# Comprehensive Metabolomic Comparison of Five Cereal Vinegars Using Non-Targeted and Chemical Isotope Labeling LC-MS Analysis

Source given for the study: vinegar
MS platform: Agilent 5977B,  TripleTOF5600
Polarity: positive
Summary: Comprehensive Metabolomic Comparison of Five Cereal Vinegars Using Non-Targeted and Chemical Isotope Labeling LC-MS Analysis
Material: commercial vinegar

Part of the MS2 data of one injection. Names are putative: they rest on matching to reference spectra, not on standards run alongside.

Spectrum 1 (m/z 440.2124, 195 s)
183.111   999 (C7H13N5O+•); 196.059   873; 325.151   662 (C14H21N4O5+); 195.079   481 (C12H9N3+•); 116.069   430; 70.068   421; 171.074   409 (C5H9N5O2+•); 230.108   317; 211.102   279 (C5H15N4O5+); 130.087   263 (C6H12NO2+)
138.089   259 (C3H12N3O3+); 213.086   248 (C9H13N2O4+); 185.089   247; 280.131   238; 285.131   204; 423.189   181 (C19H27N4O7+); 87.057   175; 84.047   166
ID: Likely formula C19H29N5O7 ([M+H]+, ion C19H30N5O7+). Likely class: Polypeptides. Estimated probability 0.95.
Chance of each structure for C19H29N5O7 [M+H]+: CC(C)C(NC(=O)C1CCC(=O)N1)C(=O)NC(CC(N)=O)C(=O)N1CCCC1C(=O)O (in silico) 0.10; other 0.90

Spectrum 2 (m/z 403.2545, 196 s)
86.097   999 (C5H12N+); 143.117   686 (C7H15N2O+); 233.148   633 (C10H21N2O4+); 171.113   535 (C8H15N2O2+); 72.083   357; 136.077   263 (C8H10NO+); 244.059   191; 137.077   160; 239.171   140 (C8H23N4O4+); 182.080   127
385.249   126; 284.194   105; 193.097   102 (C10H13N2O2+); 254.091   99; 194.100   89; 215.147   85; 166.058   75; 69.072   75
ID: Likely formula C18H34N4O6 ([M+H]+, ion C18H35N4O6+). Likely class: Polypeptides. Estimated probability 0.93.

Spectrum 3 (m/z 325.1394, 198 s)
86.061   999 (C4H8NO+); 132.066   744 (C5H10NO3+); 325.142   699 (C15H21N2O6+ (precursor)); 120.079   497; 279.135   254 (C14H19N2O4+); 96.044   213 (C5H6NO+); 166.086   195 (C9H12NO2+); 58.067   133; 307.125   109; 235.112   108
70.067   104; 102.053   102; 307.109   96; 88.040   75 (C3H6NO2+); 142.046   74; 103.055   63 (C8H7+); 261.127   63; 56.053   58
ID: Likely formula C15H20N2O6 ([M+H]+, ion C15H21N2O6+). Likely class: Carboxylic acids and derivatives. Estimated probability 0.96.

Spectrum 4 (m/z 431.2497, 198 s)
217.117   999 (C9H17N2O4+); 70.067   314; 187.144   313 (C9H19N2O2+); 215.144   71 (C15H19O+); 199.107   70 (C9H15N2O3+); 413.197   46; 86.098   43 (C5H12N+); 144.102   40 (C7H14NO2+); 142.121   38; 187.114   36
101.073   32
ID: Likely formula C19H34N4O7 ([M+H]+, ion C19H35N4O7+). Likely class: Polypeptides. Estimated probability 0.96.
Chance of each structure for C19H34N4O7 [M+H]+: CCC(C)C(N)C(=O)NC(C(=O)N1CCCC1C(=O)NC(C(=O)O)C(C)O)C(C)O (in silico) 0.20; other 0.80

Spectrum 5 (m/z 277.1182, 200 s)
152.070   999 (C8H10NO2+); 135.044   791 (C8H7O2+); 70.067   790; 277.120   783 (C14H17N2O4+ (precursor)); 107.049   503 (C7H7O+); 72.082   459; 118.086   229 (C5H12NO2+); 154.074   205; 77.041   176; 249.123   143 (C13H17N2O3+)
235.161   108; 259.109   89 (C14H15N2O3+); 69.037   85; 55.054   82 (C4H7+); 231.105   77; 97.078   75; 98.061   74; 133.076   70 (C8H9N2+)
ID: Likely formula C14H16N2O4 ([M+H]+, ion C14H17N2O4+). Likely class: Carboxylic acids and derivatives. Estimated probability 0.90.
Chance of each structure for C14H16N2O4 [M+H]+: JS-3, O=C1NC(Cc2ccc(O)c(O)c2)C(=O)N2CCCC12 0.38; other 0.62

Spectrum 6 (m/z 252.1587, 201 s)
193.084   999 (C11H13O3+); 165.053   365; 206.104   239; 91.055   206 (C7H7+); 81.070   195 (C6H9+); 175.075   165 (C11H11O2+); 147.080   151 (C10H11O+); 79.054   126 (C6H7+); 132.060   98; 119.086   89 (C9H11+)
81.035   57; 133.064   55 (C9H9O+); 115.051   54; 77.039   53 (C6H5+); 252.162   51 (C14H22NO3+ (precursor)); 137.058   50; 174.050   42; 128.062   36
ID: The ion is C14H22NO3+. Estimated probability 1.00.

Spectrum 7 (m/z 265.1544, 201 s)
145.027   999; 177.054   949 (C10H9O3+ feruloyl acylium); 117.033   389 (C8H5O+); 89.040   343; 149.061   171; 134.035   104; 248.123   99; 206.080   95; 219.120   53; 63.026   50
137.069   49; 78.050   45; 163.083   38; 247.168   38; 72.083   33; 188.101   33; 165.102   31
ID: [M+H]+, C14H20N2O3, COc1cc(C=CC(=O)NCCCCN)ccc1O, Feruloylputrescine [level 2]. Class: Phenylpropanoids and polyketides / Cinnamic acids and derivatives.

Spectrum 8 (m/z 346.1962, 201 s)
201.123   999 (C9H17N2O3+); 229.118   966 (C10H17N2O4+); 72.083   947; 183.113   564 (C9H15N2O2+); 247.113   460; 70.067   296; 102.055   283 (C4H8NO2+); 84.046   165 (C4H6NO+); 155.119   92; 118.086   90 (C5H12NO2+)
203.124   87; 56.052   86; 156.104   82; 55.058   80; 138.092   77 (C8H12NO+); 211.103   67; 180.072   53; 116.071   49 (C5H10NO2+)
ID: Likely formula C15H27N3O6 ([M+H]+, ion C15H28N3O6+). Estimated probability 0.92.
Chance of each structure for C15H27N3O6 [M+H]+: Glu-Val-Val, CC(C)C(NC(=O)C(NC(=O)C(N)CCC(=O)O)C(C)C)C(=O)O 0.45; Val-Glu-Val, CC(C)C(N)C(=O)NC(CCC(=O)O)C(=O)NC(C(=O)O)C(C)C 0.04; Leu-Asp-Val, CC(C)CC(N)C(=O)NC(CC(=O)O)C(=O)NC(C(=O)O)C(C)C 0.03; other 0.48
